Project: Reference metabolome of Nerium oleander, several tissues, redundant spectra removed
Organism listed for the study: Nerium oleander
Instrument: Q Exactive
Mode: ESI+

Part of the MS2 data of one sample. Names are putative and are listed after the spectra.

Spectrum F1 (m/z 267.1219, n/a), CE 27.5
91.054 10 "C7H7+";
105.070 5 "C8H9+";
115.054 9 "C9H7+";
116.062 5;
117.070 7 "C9H9+";
128.062 14 "C10H8+•";
129.070 33 "C10H9+";
131.085 26 "C10H11+";
133.064 5 "C9H9O+";
141.069 15 "C11H9+";
142.077 6;
143.085 5 "C11H11+";
144.057 16 "C10H8O+•";
145.064 8 "C10H9O+";
146.072 4;
157.064 14 "C11H9O+";
158.072 4;
159.080 41 "C11H11O+";
161.059 5 "C10H9O2+";
161.096 8 "C11H13O+";
169.076 5;
170.072 13 "C12H10O+•";
171.080 9 "C12H11O+ loss of C2H8O4";
172.051 5;
173.059 5 "C11H9O2+ loss of C3H10O3";
174.067 4;
175.075 5 "C11H11O2+ loss of C3H8O3";
187.075 21 "C12H11O2+ loss of C2H8O3";
189.054 4 "C11H9O3+ loss of C3H10O2";
189.090 9 "C12H13O2+ loss of C2H6O3";
203.070 10 "C12H11O3+ loss of C2H8O2";
204.077 21 "C12H12O3+•";
216.078 5;
219.101 5 "C13H15O3+ loss of CH4O2";
231.101 8 "C14H15O3+ loss of 2 H2O";
249.111 100 "C14H17O4+ loss of H2O"
Spectrum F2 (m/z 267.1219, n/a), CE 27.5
91.054 10 "C7H7+";
105.070 5 "C8H9+";
115.054 9 "C9H7+";
116.062 5;
117.070 7 "C9H9+";
128.062 14 "C10H8+•";
129.070 33 "C10H9+";
131.085 26 "C10H11+";
133.064 5 "C9H9O+";
141.069 15 "C11H9+";
142.077 6;
143.085 5 "C11H11+";
144.057 16 "C10H8O+•";
145.064 8 "C10H9O+";
146.072 4;
157.064 14 "C11H9O+";
158.072 4;
159.080 41 "C11H11O+";
161.059 5 "C10H9O2+";
161.096 8 "C11H13O+";
169.076 5;
170.072 13 "C12H10O+•";
171.080 9 "C12H11O+ loss of C2H8O4";
172.051 5;
173.059 5 "C11H9O2+ loss of C3H10O3";
174.067 4;
175.075 5 "C11H11O2+ loss of C3H8O3";
187.075 21 "C12H11O2+ loss of C2H8O3";
189.054 4 "C11H9O3+ loss of C3H10O2";
189.090 9 "C12H13O2+ loss of C2H6O3";
203.070 10 "C12H11O3+ loss of C2H8O2";
204.077 21 "C12H12O3+•";
216.078 5;
219.101 5 "C13H15O3+ loss of CH4O2";
231.101 8 "C14H15O3+ loss of 2 H2O";
249.111 100 "C14H17O4+ loss of H2O"
Spectrum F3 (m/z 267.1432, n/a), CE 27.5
57.034 7 "C3H5O+";
57.070 5 "C4H9+";
61.029 9 "C2H5O2+";
69.034 21 "C4H5O+";
69.070 33 "C5H9+";
71.086 4;
81.034 8 "C5H5O+";
85.029 100 "C4H5O2+";
87.081 67 "C5H11O+";
97.029 20 "C5H5O2+";
99.044 3;
109.028 9 "C6H5O2+";
121.065 10 "C8H9O+";
127.039 13 "C6H7O3+";
145.049 9 "C6H9O4+";
163.039 4
Spectrum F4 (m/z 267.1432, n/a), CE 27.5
57.034 2;
57.070 2;
61.029 2;
69.034 4;
69.070 100 "C5H9+";
85.029 11 "C4H5O2+";
87.081 34 "C5H11O+";
97.029 3;
105.091 12 "C5H13O2+";
136.061 9;
150.054 5;
162.055 2
Spectrum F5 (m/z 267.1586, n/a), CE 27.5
55.055 16 "C4H7+";
57.034 7 "C3H5O+";
57.070 4;
67.055 42 "C5H7+";
69.070 16 "C5H9+";
71.050 4 "C4H7O+";
79.055 26 "C6H7+";
81.034 4 "C5H5O+";
81.070 100 "C6H9+";
83.050 8 "C5H7O+";
83.086 7 "C6H11+";
85.065 5 "C5H9O+";
91.054 26 "C7H7+";
93.070 15 "C7H9+";
95.049 4;
95.086 28 "C7H11+";
97.065 7 "C6H9O+";
99.080 3;
105.070 34 "C8H9+";
107.086 9 "C8H11+";
109.065 5 "C7H9O+";
119.085 25 "C9H11+";
121.101 14 "C9H13+";
123.117 19 "C9H15+";
133.101 2;
147.117 34 "C11H15+";
165.127 10 "C11H17O+";
267.158 71 "precursor"
Spectrum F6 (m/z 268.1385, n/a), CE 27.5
55.019 3;
56.966 5;
57.034 4 "C3H5O+";
61.029 8 "C2H5O2+";
69.034 13 "C4H5O+";
71.050 30 "C4H7O+";
73.029 5 "C3H5O2+";
81.034 6 "C5H5O+";
85.029 49 "C4H5O2+";
87.044 2;
89.060 100 "C4H9O2+";
91.039 3;
97.029 16 "C5H5O2+";
98.975 4;
99.044 2;
109.028 4 "C6H5O2+";
121.065 21 "C8H9O+";
122.068 9;
127.039 7 "C6H7O3+";
130.086 2;
136.061 69;
137.045 8;
138.091 3;
145.049 8 "C6H9O4+";
150.055 11 "C8H8NO2+";
151.058 16;
166.086 2;
167.070 4;
250.106 3
Spectrum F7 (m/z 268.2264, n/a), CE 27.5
53.039 5 "C4H5+";
55.055 27 "C4H7+";
56.050 5 "C3H6N+";
57.034 4 "C3H5O+";
57.070 4 "C4H9+";
67.055 84 "C5H7+";
69.070 11 "C5H9+";
70.066 56 "C4H8N+";
71.050 9 "C4H7O+";
79.055 89 "C6H7+";
81.070 61 "C6H9+";
84.081 11 "C5H10N+";
91.054 100 "C7H7+";
93.070 70 "C7H9+";
95.049 14 "C6H7O+";
95.086 55 "C7H11+";
96.081 10 "C6H10N+";
98.975 10;
105.070 63 "C8H9+";
107.086 34 "C8H11+";
109.101 16 "C8H13+";
110.096 5 "C7H12N+";
116.986 4;
117.070 21 "C9H9+";
119.085 39 "C9H11+";
121.101 12 "C9H13+";
124.112 5 "C8H14N+";
131.085 22 "C10H11+";
133.101 18 "C10H13+";
135.116 9 "C10H15+";
136.061 42;
145.101 11 "C11H13+";
147.117 11 "C11H15+";
159.116 10;
250.215 55 "C16H28NO+ loss of H2O";
268.226 89 "precursor"
Spectrum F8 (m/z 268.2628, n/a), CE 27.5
55.055 19 "C4H7+";
56.050 9 "C3H6N+";
57.034 3;
58.066 60 "C3H8N+";
67.055 34 "C5H7+";
69.070 23 "C5H9+";
70.065 7 "C4H8N+";
71.073 15;
72.081 3;
79.055 14 "C6H7+";
81.070 31 "C6H9+";
83.086 6 "C6H11+";
84.081 47 "C5H10N+";
91.054 2;
93.070 21 "C7H9+";
95.086 27 "C7H11+";
96.081 3;
98.096 7 "C6H12N+";
107.085 9 "C8H11+";
109.101 7 "C8H13+";
110.096 2;
136.061 7;
154.159 2;
250.252 92 "C17H32N+ loss of H2O";
268.262 100 "precursor"
Spectrum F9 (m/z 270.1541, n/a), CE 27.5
53.039 2;
55.018 2;
55.055 10 "C4H7+";
57.034 7 "C3H5O+";
61.029 10 "C2H5O2+";
69.034 18 "C4H5O+";
71.050 3;
73.029 3;
73.065 57 "C4H9O+";
81.034 6 "C5H5O+";
85.029 100 "C4H5O2+";
87.044 2;
91.039 3;
97.029 22 "C5H5O2+";
99.044 3;
109.029 9 "C6H5O2+";
127.039 17 "C6H7O3+";
145.049 21 "C6H9O4+";
163.059 9;
253.128 3
Spectrum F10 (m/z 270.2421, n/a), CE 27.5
55.055 16 "C4H7+";
56.050 5 "C3H6N+";
56.965 4;
57.034 4 "C3H5O+";
67.055 24 "C5H7+";
69.070 11 "C5H9+";
70.066 55 "C4H8N+";
71.049 3;
71.086 100 "C5H11+";
79.055 53 "C6H7+";
81.070 50 "C6H9+";
83.049 4;
83.086 4 "C6H11+";
84.081 6 "C5H10N+";
91.055 19 "C7H7+";
93.070 73 "C7H9+";
95.050 5 "C6H7O+";
95.086 23 "C7H11+";
98.975 11;
99.080 58 "C6H11O+";
105.070 25 "C8H9+";
107.086 11 "C8H11+";
109.101 11 "C8H13+";
116.986 6;
119.085 16 "C9H11+";
121.101 73 "C9H13+";
133.101 6 "C10H13+";
135.116 4;
138.127 3;
139.111 5 "C9H15O+";
147.116 12 "C11H15+";
156.137 3;
217.195 11 "C16H25+ loss of 2 H2O + NH3";
234.220 3;
252.231 79 "C16H30NO+ loss of H2O";
270.242 93 "precursor"
Spectrum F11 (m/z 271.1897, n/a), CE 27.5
55.018 5 "C3H3O+";
55.055 50 "C4H7+";
57.034 38 "C3H5O+";
65.039 2;
67.055 74 "C5H7+";
69.034 2;
69.070 36 "C5H9+";
71.050 12 "C4H7O+";
79.055 23 "C6H7+";
81.070 100 "C6H9+";
83.049 2;
83.086 17 "C6H11+";
85.065 9 "C5H9O+";
91.054 25 "C7H7+";
93.070 25 "C7H9+";
95.049 6 "C6H7O+";
95.086 99 "C7H11+";
97.065 13 "C6H9O+";
98.976 6;
99.080 2;
105.070 16 "C8H9+";
107.086 12 "C8H11+";
109.065 3;
109.101 14 "C8H13+";
111.080 2;
119.085 17 "C9H11+";
121.101 6 "C9H13+";
123.080 3;
133.101 10 "C10H13+";
135.116 6 "C10H15+";
137.096 2;
137.133 2;
159.116 2;
161.132 15 "C12H17+";
179.142 10;
271.189 57 "precursor"
Spectrum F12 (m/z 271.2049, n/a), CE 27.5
55.055 21 "C4H7+";
57.070 26 "C4H9+";
58.029 13;
67.055 34 "C5H7+";
69.070 28 "C5H9+";
79.055 23 "C6H7+";
81.070 41 "C6H9+";
91.054 48 "C7H7+";
93.070 51 "C7H9+";
95.050 7 "C6H7O+";
95.086 82 "C7H11+";
102.091 21;
105.070 81 "C8H9+";
107.086 59 "C8H11+";
109.065 7 "C7H9O+";
109.101 34 "C8H13+";
117.070 13 "C9H9+";
119.085 82 "C9H11+";
121.101 100 "C9H13+";
123.080 13 "C8H11O+";
123.117 36 "C9H15+";
129.070 12 "C10H9+";
131.085 70 "C10H11+";
133.101 53 "C10H13+";
135.080 14 "C9H11O+";
135.117 7 "C10H15+";
145.101 32 "C11H13+";
147.117 33 "C11H15+";
149.096 26 "C10H13O+";
157.101 21 "C12H13+";
159.116 34 "C12H15+";
167.085 7;
173.132 16 "C13H17+ loss of C6H10O";
175.147 13 "C13H19+ loss of C6H8O";
197.132 16 "C15H17+ loss of C4H10O";
271.205 16 "precursor"
Spectrum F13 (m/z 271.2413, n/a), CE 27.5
55.055 20 "C4H7+";
57.071 7 "C4H9+";
67.055 34 "C5H7+";
69.070 41 "C5H9+";
79.055 14 "C6H7+";
81.070 71 "C6H9+";
83.086 13 "C6H11+";
91.054 16 "C7H7+";
93.070 36 "C7H9+";
95.086 53 "C7H11+";
97.101 10 "C7H13+";
105.070 48 "C8H9+";
107.086 50 "C8H11+";
109.101 43 "C8H13+";
117.070 7 "C9H9+";
119.085 63 "C9H11+";
121.101 33 "C9H13+";
123.117 25 "C9H15+";
131.085 21 "C10H11+";
133.101 38 "C10H13+";
135.116 21 "C10H15+";
137.132 2;
145.101 30 "C11H13+";
147.117 52 "C11H15+";
149.132 20 "C11H17+";
159.116 33 "C12H15+";
161.132 25 "C12H17+";
163.147 12 "C12H19+";
173.132 18 "C13H17+ loss of C7H14";
175.148 18 "C13H19+ loss of C7H12";
187.147 15 "C14H19+ loss of C6H12";
189.163 14 "C14H21+ loss of C6H10";
201.163 21 "C15H21+ loss of C5H10";
215.179 25 "C16H23+ loss of C4H8";
229.193 3;
271.241 100 "precursor"
Spectrum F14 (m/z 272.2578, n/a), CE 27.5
55.055 46 "C4H7+";
57.034 3 "C3H5O+";
57.071 22 "C4H9+";
58.066 18 "C3H8N+";
67.055 69 "C5H7+";
69.070 54 "C5H9+";
70.066 7 "C4H8N+";
71.049 3;
71.086 8 "C5H11+";
74.060 3;
79.055 16 "C6H7+";
81.070 52 "C6H9+";
82.066 11 "C5H8N+";
83.049 3 "C5H7O+";
83.086 27 "C6H11+";
93.070 25 "C7H9+";
95.086 75 "C7H11+";
96.081 3 "C6H10N+";
97.065 10 "C6H9O+";
97.101 16 "C7H13+";
100.076 8 "C5H10NO+";
107.086 13 "C8H11+";
109.101 31 "C8H13+";
110.096 3;
111.117 3 "C8H15+";
121.101 15 "C9H13+";
123.116 8 "C9H15+";
135.117 11 "C10H15+";
138.127 3 "C9H16N+";
152.143 7;
191.178 6 "C14H23+ loss of C2H11NO2";
208.205 11 "C14H26N+ loss of C2H8O2";
236.236 27 "C16H30N+ loss of 2 H2O";
254.210 55;
254.246 11;
272.257 100 "precursor"
Spectrum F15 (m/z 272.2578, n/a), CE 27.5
55.055 9 "C4H7+";
55.057 1;
57.034 8;
58.066 4;
67.055 16 "C5H7+";
69.071 9 "C5H9+";
70.066 5 "C4H8N+";
72.081 41;
79.055 5 "C6H7+";
81.070 18 "C6H9+";
83.086 2 "C6H11+";
84.081 8 "C5H10N+";
85.065 2;
85.089 12;
86.097 2;
91.054 2;
93.070 9 "C7H9+";
95.086 18 "C7H11+";
97.101 1 "C7H13+";
98.096 13 "C6H12N+";
98.976 2;
107.085 4 "C8H11+";
109.101 6 "C8H13+";
121.101 1 "C9H13+";
236.236 4 "C16H30N+ loss of 2 H2O";
254.247 65 "C16H32NO+ loss of H2O";
272.257 100 "precursor"
Spectrum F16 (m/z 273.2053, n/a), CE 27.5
55.055 20 "C4H7+";
57.034 11 "C3H5O+";
67.055 22 "C5H7+";
69.034 39 "C4H5O+";
69.070 15 "C5H9+";
71.050 62 "C4H7O+";
79.055 18 "C6H7+";
81.070 100 "C6H9+";
91.054 20 "C7H7+";
93.070 38 "C7H9+";
95.049 13 "C6H7O+";
95.086 19 "C7H11+";
97.065 10 "C6H9O+";
99.080 16 "C6H11O+";
105.070 53 "C8H9+";
107.086 34 "C8H11+";
109.065 34 "C7H9O+";
109.101 32 "C8H13+";
119.085 24 "C9H11+";
121.101 12 "C9H13+";
123.080 11 "C8H11O+";
123.117 20 "C9H15+";
125.096 13 "C8H13O+";
127.111 57 "C8H15O+";
131.085 11 "C10H11+";
133.101 59 "C10H13+";
137.024 8;
143.106 10 "C8H15O2+";
145.101 15 "C11H13+";
147.117 10 "C11H15+";
151.112 60;
155.106 22 "C9H15O2+";
159.116 10 "C12H15+";
201.163 9 "C15H21+ loss of H8O4";
219.173 11 "C15H23O+ loss of 3 H2O";
237.184 36 "C15H25O2+ loss of 2 H2O"
Spectrum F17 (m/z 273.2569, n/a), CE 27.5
55.055 25 "C4H7+";
57.070 6 "C4H9+";
67.055 37 "C5H7+";
69.070 47 "C5H9+";
79.055 23 "C6H7+";
81.070 100 "C6H9+";
83.086 14 "C6H11+";
91.054 14 "C7H7+";
92.094 6;
93.070 49 "C7H9+";
95.086 100 "C7H11+";
105.070 39 "C8H9+";
107.086 68 "C8H11+";
109.101 60 "C8H13+";
111.117 3;
119.086 32 "C9H11+";
121.101 65 "C9H13+";
123.116 40 "C9H15+";
133.101 20 "C10H13+";
135.117 31 "C10H15+";
137.132 5 "C10H17+";
147.116 17 "C11H15+";
149.132 38 "C11H17+";
161.132 30 "C12H17+";
163.147 28 "C12H19+";
175.148 13 "C13H19+ loss of C7H14";
177.162 7;
189.163 13 "C14H21+ loss of C6H12";
203.179 15 "C15H23+ loss of C5H10";
217.194 21 "C16H25+ loss of C4H8";
273.257 41 "precursor"
Spectrum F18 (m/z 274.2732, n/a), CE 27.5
55.055 9 "C4H7+";
57.034 7;
58.066 8;
67.055 6 "C5H7+";
69.070 8 "C5H9+";
70.066 3 "C4H8N+";
72.081 29;
81.070 11 "C6H9+";
83.086 4 "C6H11+";
84.081 4 "C5H10N+";
85.089 8;
86.097 6;
95.086 8 "C7H11+";
98.096 4 "C6H12N+";
109.101 5 "C8H13+";
238.250 5;
256.262 99 "C16H34NO+ loss of H2O";
274.273 100 "precursor"

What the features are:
F1 (267.1219): C14H19O5+; most likely C14H18O5 as [M+H]+. No structure assigned.
F2 (267.1219): C14H19O5+; most likely C14H18O5 as [M+H]+. No structure assigned.
F3 (267.1432): C11H23O7+; most likely C11H22O7 as [M+H]+. No structure assigned.
Structure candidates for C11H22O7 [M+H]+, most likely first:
- 15% 2-(hydroxymethyl)-6-(4-hydroxypentoxy)oxane-3,4,5-triol, CC(O)CCCOC1OC(CO)C(O)C(O)C1O
- 3% CC(CCO)COC1OC(CO)C(O)C(O)C1O (in silico)
- 82% not listed
F4 (267.1432): C11H23O7+; most likely C11H22O7 as [M+H]+. No structure assigned. Class: Fatty Acyls.
F5 (267.1586): Ion formula C15H23O4+; adduct and structure open.
F6 (268.1385): C10H22NO7+; most likely C10H18O7 as [M+NH4]+. No structure assigned.
F7 (268.2264): Ion formula C16H30NO2+; adduct and structure open.
F8 (268.2628): Ion formula C17H34NO+; adduct and structure open.
F9 (270.1541): C10H24NO7+; most likely C10H20O7 as [M+NH4]+. No structure assigned.
Structure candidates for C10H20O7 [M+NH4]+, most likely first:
- 8% 2,3-Butanediol glucoside, CC(O)C(C)OC1OC(CO)C(O)C(O)C1O
- 5% 2-(3-hydroxybutoxy)-6-(hydroxymethyl)oxane-3,4,5-triol, CC(O)CCOC1OC(CO)C(O)C(O)C1O
- 87% not listed
F10 (270.2421): Ion formula C16H32NO2+; adduct and structure open.
F11 (271.1897): Ion formula C15H27O4+; adduct and structure open.
F12 (271.2049): Ion formula C19H27O+; adduct and structure open.
F13 (271.2413): Ion formula C20H31+; adduct and structure open.
F14 (272.2578): Ion formula C16H34NO2+; adduct and structure open.
F15 (272.2578): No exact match. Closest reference: 1-(hydroxyamino)pentadecan-2-ol, CCCCCCCCCCCCCC(O)CNO ([M+H]+ 260.2584), shifted by +12.0000 (+C). That gives C16H33NO2 ([M+H]+). The link is tentative.
F16 (273.2053): C15H29O4+; most likely C15H28O4 as [M+H]+. No structure assigned.
F17 (273.2569): Ion formula C20H33+; adduct and structure open.
F18 (274.2732): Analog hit: 1-(hydroxyamino)pentadecan-2-ol | CCCCCCCCCCCCCC(O)CNO | [M+H]+ | delta +14.0157 | +CH2. Likely C16H35NO2, observed as [M+H]+. The link is tentative.
